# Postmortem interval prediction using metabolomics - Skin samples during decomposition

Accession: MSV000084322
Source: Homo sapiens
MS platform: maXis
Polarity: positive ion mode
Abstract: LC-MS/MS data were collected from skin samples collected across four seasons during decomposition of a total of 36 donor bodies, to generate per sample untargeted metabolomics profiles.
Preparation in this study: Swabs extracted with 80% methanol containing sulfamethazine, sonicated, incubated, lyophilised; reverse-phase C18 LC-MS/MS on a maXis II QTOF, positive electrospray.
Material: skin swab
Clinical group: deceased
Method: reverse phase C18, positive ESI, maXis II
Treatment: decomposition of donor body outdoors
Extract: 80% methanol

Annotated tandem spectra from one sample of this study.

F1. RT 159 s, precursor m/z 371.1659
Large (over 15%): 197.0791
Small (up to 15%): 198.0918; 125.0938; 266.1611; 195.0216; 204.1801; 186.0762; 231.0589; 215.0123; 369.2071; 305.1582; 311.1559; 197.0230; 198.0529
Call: Composition C16H28NaO8+; not identified further. This ion alone may not settle the call.
Peaks:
- 125.0938 C6H14NaO+

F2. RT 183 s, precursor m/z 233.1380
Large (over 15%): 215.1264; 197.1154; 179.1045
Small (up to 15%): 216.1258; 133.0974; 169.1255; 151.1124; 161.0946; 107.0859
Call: Likely formula C11H20O5 ([M+H]+, ion C11H21O5+).
Structure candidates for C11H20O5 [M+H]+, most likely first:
- 0.19 3-hydroxyundecanedioic acid, O=C(O)CCCCCCCC(O)CC(=O)O
- 0.81 not listed
Peaks:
- 107.0859 C8H11+
- 151.1124 C10H15O+
- 161.0946 C11H13O+
- 197.1154 C11H17O3+
- 215.1264 C11H19O4+

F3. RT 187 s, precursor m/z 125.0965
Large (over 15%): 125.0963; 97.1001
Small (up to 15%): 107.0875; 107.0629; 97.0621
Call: Likely formula C8H12O ([M+H]+, ion C8H13O+).
Structure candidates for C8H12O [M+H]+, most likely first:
- 0.15 2,2-dimethyl-3-prop-1-enylcyclopropan-1-one, CC=CC1C(=O)C1(C)C
- 0.06 2-methylidenecyclohexane-1-carbaldehyde, C=C1CCCCC1C=O
- 0.05 2,3,5-trimethylcyclopent-3-en-1-one, CC1=CC(C)C(=O)C1C
- 0.04 2,3,4-trimethylcyclopent-3-en-1-one, CC1=C(C)C(C)C(=O)C1
- 0.04 2,3,4-trimethylcyclopent-2-en-1-one, CC1=C(C)C(C)CC1=O
- 0.66 not listed
Peaks:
- 97.1001 C7H13+
- 125.0963 C8H13O+ precursor
